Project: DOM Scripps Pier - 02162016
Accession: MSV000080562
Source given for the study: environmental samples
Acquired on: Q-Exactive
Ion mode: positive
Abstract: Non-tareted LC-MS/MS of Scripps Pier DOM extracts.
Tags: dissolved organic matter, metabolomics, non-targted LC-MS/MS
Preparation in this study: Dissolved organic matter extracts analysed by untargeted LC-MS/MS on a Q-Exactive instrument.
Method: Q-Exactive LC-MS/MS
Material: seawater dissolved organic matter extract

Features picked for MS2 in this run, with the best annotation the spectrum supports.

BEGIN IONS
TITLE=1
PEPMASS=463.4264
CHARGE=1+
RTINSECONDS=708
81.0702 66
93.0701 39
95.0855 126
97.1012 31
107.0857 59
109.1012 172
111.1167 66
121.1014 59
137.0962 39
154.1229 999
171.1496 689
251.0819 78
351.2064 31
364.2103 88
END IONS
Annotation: Composition C29H55N2O2+; not identified further.
Fragment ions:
- m/z 171.1496 C9H19N2O+
- m/z 154.1229 C9H16NO+
- m/z 121.1014 C9H13+
- m/z 111.1167 C8H15+
- m/z 109.1012 C8H13+
- m/z 107.0857 C8H11+
- m/z 95.0855 C7H11+
- m/z 81.0702 C6H9+

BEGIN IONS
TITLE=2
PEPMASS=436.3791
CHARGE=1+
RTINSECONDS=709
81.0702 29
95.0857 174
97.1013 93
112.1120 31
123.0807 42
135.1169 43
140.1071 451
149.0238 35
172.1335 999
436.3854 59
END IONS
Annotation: C27H50NO3+; most likely C27H49NO3 as [M+H]+. No structure assigned.
Fragment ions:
- m/z 172.1335 C9H18NO2+
- m/z 140.1071 C8H14NO+
- m/z 135.1169 C10H15+
- m/z 123.0807 C8H11O+
- m/z 97.1013 C7H13+
- m/z 95.0857 C7H11+

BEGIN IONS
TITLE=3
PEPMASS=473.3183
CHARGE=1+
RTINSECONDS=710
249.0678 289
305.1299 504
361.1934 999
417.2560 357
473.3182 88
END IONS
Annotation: C29H46O3P+; most likely C29H45O3P as [M+H]+. No structure assigned. Likely class: Benzene and substituted derivatives.
Possible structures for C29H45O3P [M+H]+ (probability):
- CC(C)(C)c1ccc(OP(C)(=O)Oc2ccc(C(C)(C)C)cc2C(C)(C)C)c(C(C)(C)C)c1: 0.25
- bis(2,4-ditert-butylphenyl) methyl phosphite, COP(Oc1ccc(C(C)(C)C)cc1C(C)(C)C)Oc1ccc(C(C)(C)C)cc1C(C)(C)C: 0.14
- Cc1cc(C(C)(C)C)c(OP(O)Oc2ccc(C(C)(C)C)cc2C(C)(C)C)c(C(C)(C)C)c1: 0.11
- none of these: 0.50
Fragment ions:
- m/z 473.3182 C29H46O3P+ (precursor)
- m/z 417.2560 C25H38O3P+
- m/z 361.1934 C21H30O3P+
- m/z 305.1299 C17H22O3P+
- m/z 249.0678 C13H14O3P+

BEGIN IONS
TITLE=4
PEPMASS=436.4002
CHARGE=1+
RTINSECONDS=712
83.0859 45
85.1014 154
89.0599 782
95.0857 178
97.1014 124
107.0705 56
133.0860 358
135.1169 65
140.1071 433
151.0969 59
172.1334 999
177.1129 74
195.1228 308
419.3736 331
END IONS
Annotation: Composition C24H54NO5+; not identified further. Likely class: Organooxygen compounds.
Fragment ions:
- m/z 419.3736 C24H51O5+
- m/z 195.1228 C8H19O5+
- m/z 172.1334 C9H18NO2+
- m/z 151.0969 C6H15O4+
- m/z 135.1169 C10H15+
- m/z 107.0705 C4H11O3+
- m/z 97.1014 C7H13+
- m/z 95.0857 C7H11+
- m/z 85.1014 C6H13+
- m/z 83.0859 C6H11+

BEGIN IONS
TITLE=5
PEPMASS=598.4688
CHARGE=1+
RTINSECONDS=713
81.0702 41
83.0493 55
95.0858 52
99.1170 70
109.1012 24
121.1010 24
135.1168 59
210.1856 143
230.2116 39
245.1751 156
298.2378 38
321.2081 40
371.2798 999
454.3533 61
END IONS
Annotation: Formula only (level 4): C34H60O7, [M+NH4]+.
Fragment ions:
- m/z 454.3533 C26H48NO5+
- m/z 371.2798 C21H39O5+
- m/z 245.1751 C13H25O4+
- m/z 210.1856 C13H24NO+
- m/z 135.1168 C10H15+
- m/z 99.1170 C7H15+
- m/z 95.0858 C7H11+
- m/z 83.0493 C5H7O+
- m/z 81.0702 C6H9+

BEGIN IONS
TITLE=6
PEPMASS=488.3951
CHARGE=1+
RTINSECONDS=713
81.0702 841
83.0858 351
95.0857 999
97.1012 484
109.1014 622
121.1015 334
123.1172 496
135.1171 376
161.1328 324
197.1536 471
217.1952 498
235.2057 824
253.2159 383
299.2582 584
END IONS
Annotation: Composition C27H54NO6+; not identified further.
Fragment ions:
- m/z 299.2582 C18H35O3+
- m/z 253.2159 C16H29O2+
- m/z 235.2057 C16H27O+
- m/z 217.1952 C16H25+
- m/z 197.1536 C12H21O2+
- m/z 161.1328 C12H17+
- m/z 135.1171 C10H15+
- m/z 123.1172 C9H15+
- m/z 121.1015 C9H13+
- m/z 109.1014 C8H13+
- m/z 97.1012 C7H13+
- m/z 95.0857 C7H11+
- m/z 83.0858 C6H11+
- m/z 81.0702 C6H9+

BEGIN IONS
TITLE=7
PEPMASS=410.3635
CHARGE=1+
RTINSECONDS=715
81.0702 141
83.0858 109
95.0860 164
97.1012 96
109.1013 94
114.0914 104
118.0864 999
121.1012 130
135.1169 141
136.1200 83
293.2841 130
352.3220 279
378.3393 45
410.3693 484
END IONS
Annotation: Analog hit: FA 16:1 amide of valine | [M+H]+ | delta +56.0626 | +C4H8. That gives C25H47NO3 ([M+H]+). The formula is firmer than the structure.
Fragment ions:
- m/z 293.2841 C20H37O+
- m/z 135.1169 C10H15+
- m/z 121.1012 C9H13+
- m/z 118.0864 C5H12NO2+
- m/z 109.1013 C8H13+
- m/z 97.1012 C7H13+
- m/z 95.0860 C7H11+
- m/z 83.0858 C6H11+
- m/z 81.0702 C6H9+

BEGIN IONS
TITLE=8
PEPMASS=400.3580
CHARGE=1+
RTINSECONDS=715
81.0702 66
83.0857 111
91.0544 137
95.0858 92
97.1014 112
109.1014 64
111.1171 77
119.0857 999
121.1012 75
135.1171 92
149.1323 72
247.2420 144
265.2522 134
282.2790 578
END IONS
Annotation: C27H46NO+; most likely C27H45NO as [M+H]+. No structure assigned.
Fragment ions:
- m/z 282.2790 C18H36NO+
- m/z 265.2522 C18H33O+
- m/z 247.2420 C18H31+
- m/z 149.1323 C11H17+
- m/z 135.1171 C10H15+
- m/z 121.1012 C9H13+
- m/z 119.0857 C9H11+
- m/z 111.1171 C8H15+
- m/z 109.1014 C8H13+
- m/z 97.1014 C7H13+
- m/z 95.0858 C7H11+
- m/z 91.0544 C7H7+
- m/z 83.0857 C6H11+
- m/z 81.0702 C6H9+

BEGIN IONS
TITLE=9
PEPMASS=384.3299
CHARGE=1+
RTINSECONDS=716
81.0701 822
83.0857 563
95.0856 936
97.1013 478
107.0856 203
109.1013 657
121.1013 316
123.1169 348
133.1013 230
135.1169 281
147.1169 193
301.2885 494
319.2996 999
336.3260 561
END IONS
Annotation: C23H46NOS+; most likely C23H45NOS as [M+H]+. No structure assigned.
Fragment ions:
- m/z 336.3260 C22H42NO+
- m/z 319.2996 C22H39O+
- m/z 301.2885 C22H37+
- m/z 147.1169 C11H15+
- m/z 135.1169 C10H15+
- m/z 133.1013 C10H13+
- m/z 123.1169 C9H15+
- m/z 121.1013 C9H13+
- m/z 109.1013 C8H13+
- m/z 107.0856 C8H11+
- m/z 97.1013 C7H13+
- m/z 95.0856 C7H11+
- m/z 83.0857 C6H11+
- m/z 81.0701 C6H9+

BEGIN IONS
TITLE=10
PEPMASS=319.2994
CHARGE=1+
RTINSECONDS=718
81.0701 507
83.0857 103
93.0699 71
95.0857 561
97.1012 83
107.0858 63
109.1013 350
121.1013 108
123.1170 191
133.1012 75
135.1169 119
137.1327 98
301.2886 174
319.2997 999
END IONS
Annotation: Composition C22H39O+; not identified further. Likely class: Fatty Acyls. Possibly an in-source product of 9.
Fragment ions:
- m/z 319.2997 C22H39O+ (precursor)
- m/z 301.2886 C22H37+
- m/z 137.1327 C10H17+
- m/z 135.1169 C10H15+
- m/z 133.1012 C10H13+
- m/z 123.1170 C9H15+
- m/z 121.1013 C9H13+
- m/z 109.1013 C8H13+
- m/z 107.0858 C8H11+
- m/z 97.1012 C7H13+
- m/z 95.0857 C7H11+
- m/z 93.0699 C7H9+
- m/z 83.0857 C6H11+
- m/z 81.0701 C6H9+

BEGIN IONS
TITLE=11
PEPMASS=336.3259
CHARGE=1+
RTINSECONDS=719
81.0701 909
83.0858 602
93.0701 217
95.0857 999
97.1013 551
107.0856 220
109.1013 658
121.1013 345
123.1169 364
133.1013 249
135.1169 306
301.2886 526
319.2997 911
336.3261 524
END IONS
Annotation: Composition C22H42NO+; not identified further. Possibly an in-source product of 9.
Fragment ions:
- m/z 336.3261 C22H42NO+ (precursor)
- m/z 319.2997 C22H39O+
- m/z 301.2886 C22H37+
- m/z 135.1169 C10H15+
- m/z 133.1013 C10H13+
- m/z 123.1169 C9H15+
- m/z 121.1013 C9H13+
- m/z 109.1013 C8H13+
- m/z 107.0856 C8H11+
- m/z 97.1013 C7H13+
- m/z 95.0857 C7H11+
- m/z 93.0701 C7H9+
- m/z 83.0858 C6H11+
- m/z 81.0701 C6H9+

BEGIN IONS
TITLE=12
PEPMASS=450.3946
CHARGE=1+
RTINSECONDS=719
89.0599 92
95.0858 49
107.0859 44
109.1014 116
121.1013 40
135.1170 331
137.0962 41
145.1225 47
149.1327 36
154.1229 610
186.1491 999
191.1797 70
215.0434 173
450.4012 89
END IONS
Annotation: C28H52NO3+; most likely C28H51NO3 as [M+H]+. No structure assigned.
Possible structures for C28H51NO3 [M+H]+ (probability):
- CCCCCCCCC=CCCCCCCCC(=O)NCC1(CC(=O)OC)CCCCC1 (in silico): 0.15
- none of these: 0.85
Fragment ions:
- m/z 191.1797 C14H23+
- m/z 186.1491 C10H20NO2+
- m/z 154.1229 C9H16NO+
- m/z 145.1225 C8H17O2+
- m/z 137.0962 C9H13O+
- m/z 135.1170 C10H15+
- m/z 121.1013 C9H13+
- m/z 109.1014 C8H13+
- m/z 107.0859 C8H11+
- m/z 95.0858 C7H11+
